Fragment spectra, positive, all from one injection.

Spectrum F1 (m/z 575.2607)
60.0448   1; 70.0654   90 <C4H8N+>; 71.0686   2; 72.0810   2; 85.0396   1; 86.0965   4; 105.0699   2; 110.0712   2; 115.0502   5 <C4H7N2O2+>; 120.0806   1; 125.0712   1; 130.0654   1; 132.0807   6 <C9H10N+>; 156.0767   1; 159.0916   3; 187.0867   6 <C11H11N2O+>; 188.0705   11 <C11H10NO2+>; 205.0972   13 <C11H13N2O2+>; 224.0835   3; 246.1233   8 <C13H16N3O2+>; 256.1448   2; 274.1182   6 <C14H16N3O3+>; 302.1492   100 <C16H20N3O3+>; 303.1522   7
Ion formula C30H35N6O6+; adduct and structure open. RT = 160 s

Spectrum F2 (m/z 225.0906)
56.9653   2; 67.0544   1 <C5H7+>; 69.0703   2; 73.0286   4 <C3H5O2+>; 79.0545   2 <C6H7+>; 81.0336   2 <C5H5O+>; 81.0700   3; 83.0493   1 <C5H7O+>; 91.0541   3 <C7H7+>; 93.0697   2 <C7H9+>; 105.0698   8 <C8H9+>; 109.0648   1 <C7H9O+>; 119.0856   2; 123.0802   2; 133.0648   1 <C9H9O+ (loss of C6H4O)>; 133.1008   1; 138.0550   5; 155.9749   1; 161.0960   1; 165.0549   2; 167.0855   1 <C13H11+ (loss of C2H2O2)>; 179.0708   1; 179.0852   8 <C14H11+ (loss of CH2O2)>; 197.0960   21 <C14H13O+ (loss of CO)>; 200.9727   1; 207.0809   5 <C15H11O+ (loss of H2O)>; 210.0674   21 <C14H10O2+•>; 225.0912   100 <C15H13O2+ (precursor)>
Ion formula C15H13O2+; adduct and structure open. RT = 160 s

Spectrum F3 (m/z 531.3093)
70.0653   4 <C4H8N+>; 86.0965   7 <C5H12N+>; 126.0219   31 <C2H8NO3S+>; 157.1012   4 <C12H13+>; 183.1166   4 <C14H15+>; 197.1324   4 <C15H17+>; 199.1481   9 <C15H19+>; 208.0637   10 <C7H14NO4S+>; 209.1326   10; 211.1480   5 <C16H19+>; 225.1636   6 <C17H21+>; 227.1432   23 <C16H19O+>; 235.1482   16; 253.1584   19; 307.2412   7; 317.2260   33; 335.2366   100; 336.2400   10; 353.2477   33; 371.2584   6 <C24H35O3+>; 378.1732   6; 460.2515   51 <C26H38NO4S+ (loss of H9NO3)>; 461.2545   5; 478.2623   64 <C26H40NO5S+ (loss of 2 H2O + NH3)>; 479.2664   8; 496.2725   71 <C26H42NO6S+ (loss of H2O + NH3)>; 497.2755   8; 514.2833   13 <C26H44NO7S+ (loss of NH3)>
Ion C26H47N2O7S+, likely [M+NH4]+ of C26H43NO7S; structure open. RT = 160 s.
Candidates for C26H43NO7S [M+NH4]+, with the chance of each: 7-oxo-taurodeoxycholate, CC(CCC(=O)NCCS(=O)(=O)O)C1CCC2C3C(=O)CC4CC(O)CCC4(C)C3CC(O)C12C 0.44; not listed 0.56

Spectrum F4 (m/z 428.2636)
67.0545   44 <C5H7+>; 69.0701   47 <C5H9+>; 70.0654   100; 72.0810   27; 79.0544   41 <C6H7+>; 81.0337   46 <C5H5O+>; 81.0700   46 <C6H9+>; 86.0965   74; 91.0542   50 <C7H7+>; 93.0699   62 <C7H9+>; 95.0491   38 <C6H7O+>; 97.0648   46 <C6H9O+>; 105.0699   95 <C8H9+>; 107.0491   40 <C7H7O+>; 107.0855   31 <C8H11+>; 109.0647   51 <C7H9O+>; 117.0698   41 <C9H9+>; 119.0854   38 <C9H11+>; 129.0698   37 <C10H9+>; 131.0855   46 <C10H11+>; 135.0803   45 <C9H11O+>; 137.0598   29 <C8H9O2+>; 143.0854   35 <C11H11+>; 145.1012   28 <C11H13+>; 147.0803   39 <C10H11O+>; 149.0962   28 <C10H13O+>; 157.1015   30 <C12H13+>; 384.2437   43
Ion formula C22H38NO7+; adduct and structure open. RT = 161 s

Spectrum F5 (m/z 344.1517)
70.0290   6 <C3H4NO+>; 81.0700   5 <C6H9+>; 89.0597   6 <C4H9O2+>; 91.0542   4 <C7H7+>; 93.0698   5 <C7H9+>; 95.0855   6 <C7H11+>; 105.0699   8 <C8H9+>; 107.0854   5 <C8H11+>; 117.0697   7 <C9H9+>; 119.0853   5 <C9H11+>; 121.1011   6 <C9H13+>; 123.0803   6 <C8H11O+>; 126.0219   28 <C2H8NO3S+>; 131.0854   6 <C10H11+>; 135.0803   21 <C9H11O+>; 137.0961   4 <C9H13O+>; 159.1169   7 <C12H15+>; 173.1324   5 <C13H17+>; 177.1273   68 <C12H17O+>; 183.1170   5 <C14H15+>; 191.1429   25 <C13H19O+>; 193.1586   100 <C13H21O+>; 194.1619   5; 201.1271   6 <C14H17O+>; 219.1380   73 <C14H19O2+>; 302.1413   9 <C14H24NO4S+ (loss of C2H2O)>; 326.1411   5 <C16H24NO4S+ (loss of H2O)>; 344.1526   70 <C16H26NO5S+ (precursor)>
Best ion formula, uncertain: C16H26NO5S+. RT = 163 s

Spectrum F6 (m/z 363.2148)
81.0700   14 <C6H9+>; 93.0699   12 <C7H9+>; 97.0648   28 <C6H9O+>; 105.0698   22 <C8H9+>; 109.0648   21 <C7H9O+>; 119.0855   16 <C9H11+>; 121.0648   89 <C8H9O+>; 123.0803   16 <C8H11O+>; 131.0854   11 <C10H11+>; 133.1009   11; 135.0804   13 <C9H11O+>; 137.0596   13; 143.0857   11 <C11H11+>; 145.1012   15 <C11H13+>; 147.0802   11 <C10H11O+>; 147.1168   13 <C11H15+>; 163.1118   11 <C11H15O+>; 169.1009   11 <C13H13+>; 187.1118   13 <C13H15O+>; 201.1274   10 <C14H17O+>; 241.1585   12 <C17H21O+>; 267.1739   23 <C19H23O+ (loss of C2H8O4)>; 269.1896   15 <C19H25O+ (loss of C2H6O4)>; 297.1842   11 <C20H25O2+ (loss of CH6O3)>; 309.1838   23 <C21H25O2+ (loss of 3 H2O)>; 327.1950   31 <C21H27O3+ (loss of 2 H2O)>; 345.2072   15 <C21H29O4+ (loss of H2O)>; 363.2168   100 <C21H31O5+ (precursor)>
[M+H]+, C21H30O5, C1(O)CC2(C)C(CCC2(O)C(=O)CO)C2CCC3=CC(=O)CCC3(C)C12, Hydrocortisone [level 2]. RT = 163 s

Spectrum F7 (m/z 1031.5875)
85.0648   2; 107.0855   2; 126.0218   28 <C2H8NO3S+>; 145.1010   3; 147.1166   2; 157.1011   2; 159.1168   5 <C12H15+>; 185.1324   2; 199.1479   6 <C15H19+>; 208.0636   11 <C7H14NO4S+>; 209.1323   13; 211.1480   3; 213.1637   7 <C16H21+>; 223.1481   2; 225.1637   3; 227.1431   14 <C16H19O+>; 227.1783   6; 229.1584   2; 241.1581   2; 241.1948   4; 295.2411   2; 319.2415   20; 337.2520   44; 338.2554   2; 462.2671   100 <C26H40NO4S+>; 463.2702   5; 480.2773   25 <C26H42NO5S+>; 498.2878   9
Ion formula C52H91N2O14S2+; adduct and structure open. RT = 164 s.
Candidates for C26H45NO7S [2M+H]+, with the chance of each: Taurocholic acid, CC(CCC(=O)NCCS(=O)(=O)O)C1CCC2C3C(O)CC4CC(O)CCC4(C)C3CC(O)C12C 0.30; not listed 0.70

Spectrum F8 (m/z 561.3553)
105.0697   2; 107.0854   2; 126.0219   29 <C2H8NO3S+>; 145.1011   3; 157.1015   2; 159.1169   5 <C12H15+>; 161.1322   2; 185.1323   3; 199.1479   6 <C15H19+>; 208.0637   11 <C7H14NO4S+>; 209.1324   13; 211.1480   3; 213.1637   7 <C16H21+>; 225.1639   3; 227.1432   14 <C16H19O+>; 227.1786   6 <C17H23+>; 229.1586   2; 241.1950   4; 319.2416   21 <C16H35N2O2S+>; 320.2449   3; 337.2521   47 <C16H37N2O3S+>; 338.2555   6; 462.2671   100 <C26H40NO4S+ (loss of C2H13NO3)>; 463.2701   14; 480.2775   18 <C26H42NO5S+ (loss of C2H11NO2)>; 481.2812   3; 498.2877   5 <C26H44NO6S+ (loss of C2H9NO)>; 561.3584   3 <C28H53N2O7S+ (precursor)>
Ion C28H53N2O7S+, likely [M+NH4]+ of C28H49NO7S; structure open. RT = 164 s

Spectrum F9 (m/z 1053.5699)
126.0219   6 <C2H8NO3S+>; 128.0176   2; 148.0038   100; 209.1328   4; 227.1432   5; 319.2418   6; 320.2438   3; 337.2519   13; 338.2546   6; 339.2600   2; 359.2343   6; 377.2457   5; 395.2558   34; 396.2576   2; 413.2663   40; 414.2722   4; 462.2671   14; 463.2704   10; 464.2684   9 <C22H42NO7S+>; 465.2686   5; 480.2780   3; 481.2804   3; 484.2479   29; 502.2599   27; 503.2632   2; 520.2704   28; 538.2806   78; 539.2848   7
Ion formula C52H90N2NaO14S2+; adduct and structure open. Class: Steroids and steroid derivatives. RT = 164 s

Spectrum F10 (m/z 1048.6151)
85.0648   2; 107.0855   2; 126.0218   25 <C2H8NO3S+>; 145.1011   2; 159.1167   4 <C12H15+>; 185.1321   2; 199.1479   6 <C15H19+>; 208.0636   10 <C7H14NO4S+>; 209.1323   12; 211.1481   2; 213.1637   6 <C16H21+>; 225.1637   2; 227.1431   13 <C16H19O+>; 227.1781   5; 229.1586   2; 241.1584   2; 241.1948   4; 319.2415   20; 320.2450   2; 337.2520   45; 338.2552   4; 462.2671   100; 463.2701   11; 480.2773   32 <C26H42NO5S+>; 481.2804   4; 498.2880   20; 499.2919   2; 516.2983   7
Ion formula C52H94N3O14S2+; adduct and structure open. This ion alone may not settle the call. RT = 164 s

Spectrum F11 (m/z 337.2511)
79.0544   4 <C6H7+>; 81.0700   8 <C6H9+>; 85.0648   6 <C5H9O+>; 93.0699   5 <C7H9+>; 95.0854   4 <C7H11+>; 105.0699   14 <C8H9+>; 107.0853   4 <C8H11+>; 119.0853   4 <C9H11+>; 131.0854   4 <C10H11+>; 145.1007   5 <C11H13+>; 153.1272   7 <C10H17O+>; 157.1016   4 <C12H13+>; 169.1011   4 <C13H13+>; 171.1167   6 <C13H15+>; 183.1167   8 <C14H15+>; 185.1325   5 <C14H17+>; 199.1481   7 <C15H19+>; 209.1324   100 <C16H17+>; 210.1337   5; 211.1487   7 <C16H19+>; 223.1482   6 <C17H19+>; 225.1639   6 <C17H21+>; 227.1431   50 <C16H19O+>; 237.1634   6 <C18H21+>; 293.2254   8 <C22H29+ (loss of C2H4O)>; 319.2417   53 <C24H31+ (loss of H2O)>; 320.2433   4; 337.2521   95 <C24H33O+ (precursor)>
Best ion formula, uncertain: C24H33O+. Possibly an in-source product of F7. RT = 166 s

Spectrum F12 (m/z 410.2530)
67.0545   37 <C5H7+>; 71.0493   32 <C4H7O+>; 79.0544   61 <C6H7+>; 81.0337   34 <C5H5O+>; 81.0700   61 <C6H9+>; 86.0965   93; 91.0542   62 <C7H7+>; 93.0699   82 <C7H9+>; 95.0490   39 <C6H7O+>; 95.0855   42 <C7H11+>; 105.0698   100 <C8H9+>; 107.0491   33 <C7H7O+>; 107.0856   37 <C8H11+>; 109.0648   70 <C7H9O+>; 117.0698   66 <C9H9+>; 119.0854   47 <C9H11+>; 121.0646   36 <C8H9O+>; 129.0698   50 <C10H9+>; 131.0854   78 <C10H11+>; 133.0649   29 <C9H9O+>; 133.1011   38 <C10H13+>; 134.0964   33; 135.0806   38 <C9H11O+>; 137.0598   38 <C8H9O2+>; 143.0855   47 <C11H11+>; 145.1012   38 <C11H13+>; 147.0805   36 <C10H11O+>; 169.1011   30 <C13H13+>
Ion formula C22H36NO6+; adduct and structure open. RT = 169 s

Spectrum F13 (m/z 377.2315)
67.0546   34 <C5H7+>; 71.0494   27 <C4H7O+>; 79.0544   43 <C6H7+>; 81.0700   43 <C6H9+>; 91.0542   48 <C7H7+>; 93.0699   49 <C7H9+>; 95.0491   31 <C6H7O+>; 95.0855   33 <C7H11+>; 97.0648   26 <C6H9O+>; 105.0699   100 <C8H9+>; 107.0491   33 <C7H7O+>; 107.0854   39 <C8H11+>; 109.0648   35 <C7H9O+>; 117.0698   42 <C9H9+>; 119.0856   42 <C9H11+>; 121.1013   26 <C9H13+>; 123.0803   49 <C8H11O+>; 129.0698   34 <C10H9+>; 131.0855   61 <C10H11+>; 133.1009   29 <C10H13+>; 135.0804   27 <C9H11O+>; 143.0856   28 <C11H11+>; 145.1012   36 <C11H13+>; 147.0805   25 <C10H11O+>; 149.0962   34 <C10H13O+>; 171.1167   26 <C13H15+>; 187.1115   29 <C13H15O+>; 341.2108   35 <C22H29O3+ (loss of 2 H2O)>
Ion C22H33O5+, likely [M+H]+ of C22H32O5; structure open. RT = 172 s

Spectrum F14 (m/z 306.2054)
95.0490   2; 105.0699   77 <C8H9+>; 106.0732   4; 146.0964   5 <C10H12N+>; 162.1276   2; 192.1019   100 <C11H14NO2+>; 193.1052   5; 260.2003   3; 306.2057   12 <C18H28NO3+ (precursor)>
Ion C18H28NO3+, likely [M+H]+ of C18H27NO3; structure open. Class: Carboxylic acids and derivatives. RT = 173 s

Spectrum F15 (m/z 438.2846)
67.0545   30 <C5H7+>; 70.0655   29; 79.0544   41 <C6H7+>; 81.0337   26 <C5H5O+>; 81.0700   47 <C6H9+>; 85.0287   21 <C4H5O2+>; 86.0965   29; 91.0542   50 <C7H7+>; 93.0699   48 <C7H9+>; 95.0492   30 <C6H7O+>; 95.0856   26 <C7H11+>; 99.0440   28 <C5H7O2+>; 105.0699   100 <C8H9+>; 107.0492   31 <C7H7O+>; 107.0856   26 <C8H11+>; 109.0648   40 <C7H9O+>; 117.0698   43 <C9H9+>; 119.0856   36 <C9H11+>; 129.0697   33 <C10H9+>; 131.0852   43 <C10H11+>; 133.1013   20 <C10H13+>; 135.0802   26 <C9H11O+>; 143.0857   28 <C11H11+>; 145.1012   26 <C11H13+>; 147.0804   24 <C10H11O+>; 149.0965   21 <C10H13O+>; 157.1015   26 <C12H13+>; 169.1006   21 <C13H13+>
Ion formula C24H40NO6+; adduct and structure open. RT = 178 s

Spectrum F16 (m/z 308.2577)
55.0546   6 <C4H7+>; 67.0545   8 <C5H7+>; 69.0702   8 <C5H9+>; 79.0543   7 <C6H7+>; 80.0494   4 <C5H6N+>; 81.0699   12 <C6H9+>; 82.0652   29 <C5H8N+>; 83.0857   7 <C6H11+>; 86.0962   4 <C5H12N+>; 91.0541   6 <C7H7+>; 93.0698   11 <C7H9+>; 94.0652   12 <C6H8N+>; 95.0492   7 <C6H7O+>; 95.0855   10 <C7H11+>; 97.1013   11 <C7H13+>; 105.0699   37 <C8H9+>; 107.0856   8 <C8H11+>; 110.0600   5 <C6H8NO+>; 112.0757   9 <C6H10NO+>; 119.0851   5 <C9H11+>; 121.1010   5 <C9H13+>; 129.0695   4 <C10H9+>; 131.0858   7 <C10H11+>; 133.1007   6 <C10H13+>; 145.1010   5 <C11H13+>; 181.1583   4 <C12H21O+>; 290.2470   7 <C19H32NO+ (loss of H2O)>; 308.2574   100 <C19H34NO2+ (precursor)>
Formula only (level 4): ion C19H34NO2+; adduct uncertain. RT = 179 s

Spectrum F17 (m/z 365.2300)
67.0546   15 <C5H7+>; 79.0544   19 <C6H7+>; 81.0700   25 <C6H9+>; 91.0542   19 <C7H7+>; 93.0699   19 <C7H9+>; 95.0855   15 <C7H11+>; 101.0598   9 <C5H9O2+>; 105.0698   100 <C8H9+>; 107.0491   12 <C7H7O+>; 107.0855   14 <C8H11+>; 109.0649   15 <C7H9O+>; 117.0697   13 <C9H9+>; 119.0857   9 <C9H11+>; 121.0647   13 <C8H9O+>; 121.1009   9 <C9H13+>; 123.0804   15 <C8H11O+>; 129.0547   12; 129.0697   9 <C10H9+>; 131.0852   15 <C10H11+>; 133.1011   10 <C10H13+>; 135.0803   13 <C9H11O+>; 137.0597   18; 143.0858   12 <C11H11+>; 145.1013   12 <C11H13+>; 151.0754   10; 157.1011   9 <C12H13+>; 319.1544   21; 347.1763   8
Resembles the [M+H]+ spectrum of Corticosterone (CC12CCC(=O)C=C1CCC1C2C(O)CC2(C)C(C(=O)CO)CCC12, m/z 347.2217); the precursor differs by +H2O. (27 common, 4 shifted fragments) That gives C21H33O5+. The scaffold is a hypothesis. RT = 180 s

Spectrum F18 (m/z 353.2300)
67.0546   41 <C5H7+>; 71.0858   39 <C5H11+>; 79.0544   37 <C6H7+>; 81.0700   65 <C6H9+>; 91.0542   52 <C7H7+>; 93.0698   61 <C7H9+>; 95.0856   54 <C7H11+>; 97.0648   27 <C6H9O+>; 99.0804   35 <C6H11O+>; 105.0698   96 <C8H9+>; 107.0856   39 <C8H11+>; 109.0648   34 <C7H9O+>; 117.0698   52 <C9H9+>; 119.0854   43 <C9H11+>; 121.0649   34 <C8H9O+>; 129.0696   28 <C10H9+>; 131.0856   47 <C10H11+>; 133.1010   30 <C10H13+>; 143.0855   31 <C11H11+>; 145.1013   48 <C11H13+>; 157.1011   35 <C12H13+>; 183.1171   39 <C14H15+>; 185.0960   30; 203.1062   43; 299.1999   36; 317.2110   42; 335.2202   34; 353.2266   100
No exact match. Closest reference: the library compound, CC1C2=CC(=O)OC2(O)CC2C1C(O)CC1C(C)(CO)CCCC21C ([M+H]+ 351.2166), shifted by +2.0157 (+H2). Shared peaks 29, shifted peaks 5. Formula C20H32O5, [M+H]+. The formula is firmer than the structure. RT = 185 s

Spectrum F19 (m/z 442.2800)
67.0545   41 <C5H7+>; 69.0701   30 <C5H9+>; 79.0544   52 <C6H7+>; 81.0337   52 <C5H5O+>; 81.0700   63 <C6H9+>; 91.0543   56 <C7H7+>; 93.0699   68 <C7H9+>; 95.0492   36 <C6H7O+>; 95.0856   44 <C7H11+>; 97.0649   30 <C6H9O+>; 105.0699   100 <C8H9+>; 107.0491   33 <C7H7O+>; 107.0854   46 <C8H11+>; 109.0649   36 <C7H9O+>; 117.0698   56 <C9H9+>; 119.0856   50 <C9H11+>; 121.0647   34 <C8H9O+>; 121.1012   27 <C9H13+>; 126.0219   62; 129.0698   34 <C10H9+>; 131.0856   49 <C10H11+>; 133.1010   30 <C10H13+>; 135.0804   35 <C9H11O+>; 137.0600   26 <C8H9O2+>; 143.0856   32 <C11H11+>; 147.0804   31 <C10H11O+>; 149.0962   27 <C10H13O+>; 270.2059   60 <C15H28NO3+>
Ion formula C23H40NO7+; adduct and structure open. RT = 191 s

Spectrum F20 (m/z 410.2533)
67.0546   66 <C5H7+>; 69.0702   29 <C5H9+>; 79.0544   71 <C6H7+>; 81.0337   47 <C5H5O+>; 81.0700   60 <C6H9+>; 91.0542   78 <C7H7+>; 93.0699   79 <C7H9+>; 95.0491   47 <C6H7O+>; 95.0855   45 <C7H11+>; 97.0648   27 <C6H9O+>; 105.0699   100 <C8H9+>; 107.0491   45 <C7H7O+>; 107.0855   45 <C8H11+>; 109.0648   39 <C7H9O+>; 117.0698   68 <C9H9+>; 119.0855   53 <C9H11+>; 121.0649   30 <C8H9O+>; 129.0698   50 <C10H9+>; 131.0856   71 <C10H11+>; 133.0648   32 <C9H9O+>; 133.1011   32 <C10H13+>; 135.0805   38 <C9H11O+>; 143.0856   46 <C11H11+>; 145.1012   38 <C11H13+>; 147.0804   32 <C10H11O+>; 155.0855   26 <C12H11+>; 159.0805   29 <C11H11O+>; 169.1012   27 <C13H13+>
Ion formula C22H36NO6+; adduct and structure open. RT = 191 s

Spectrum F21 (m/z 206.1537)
56.9653   1; 57.0703   13 <C4H9+>; 67.0547   1; 79.0544   2; 85.0649   9 <C5H9O+>; 91.0541   2; 95.0855   1; 102.0912   2; 105.0699   100 <C8H9+>; 106.0732   4; 117.0698   2; 119.0856   2; 122.0964   84 <C8H12N+ (loss of C5H8O)>; 123.1001   3; 129.0695   1; 131.0855   2; 133.0646   2; 133.1010   1; 145.1011   2; 147.0805   1; 147.1166   2; 161.0962   1; 189.1271   1; 206.1540   30 <C13H20NO+ (precursor)>
Ion C13H20NO+, likely [M+H]+ of C13H19NO; structure open. Class: Fatty Acyls. RT = 191 s.
Candidates for C13H19NO [M+H]+, with the chance of each: N-(2-phenylethyl)pentanamide, CCCCC(=O)NCCc1ccccc1 0.19; 3-methyl-n-(2-phenylethyl)butanamide, CC(C)CC(=O)NCCc1ccccc1 0.19; 2-Methylbutyric acid 2-phenylethylamide, CCC(C)C(=O)NCCc1ccccc1 0.03; not listed 0.59

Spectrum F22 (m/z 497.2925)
81.0700   16; 93.0699   9; 95.0855   14 <C7H11+>; 105.0698   16 <C8H9+>; 107.0854   22 <C8H11+>; 109.1011   23 <C8H13+>; 119.0854   12 <C9H11+>; 121.1011   12 <C9H13+>; 133.1011   14 <C10H13+>; 135.1167   11 <C10H15+>; 145.1011   30 <C11H13+>; 147.1167   21 <C11H15+>; 159.1168   27 <C12H15+>; 161.1324   14 <C12H17+>; 171.1167   9 <C13H15+>; 173.1324   13 <C13H17+>; 199.1479   13 <C15H19+>; 201.1637   8 <C15H21+>; 213.1636   15 <C16H21+>; 227.1792   11 <C17H23+>; 253.1947   16 <C19H25+>; 255.2103   11 <C19H27+>; 291.2313   8 <C19H31O2+>; 381.3150   50; 399.3257   100 <C27H43O2+ (loss of H2O4S)>; 400.3289   12; 417.3361   87 <C27H45O3+ (loss of SO3)>; 418.3392   10
[M+H-2H2O]+ of CARP toxin (C27H48O8S); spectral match. CC(CCCC(CO)COS(=O)(=O)O)C1CCC2C3C(O)CC4CC(O)CCC4(C)C3CC(O)C12C. RT = 193 s

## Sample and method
Source given for the study: environmental samples
Acquired on: Q Exactive
Preparation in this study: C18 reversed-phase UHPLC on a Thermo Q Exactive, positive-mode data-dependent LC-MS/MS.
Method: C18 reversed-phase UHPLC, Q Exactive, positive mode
Project: EMP 500 Metabolomics
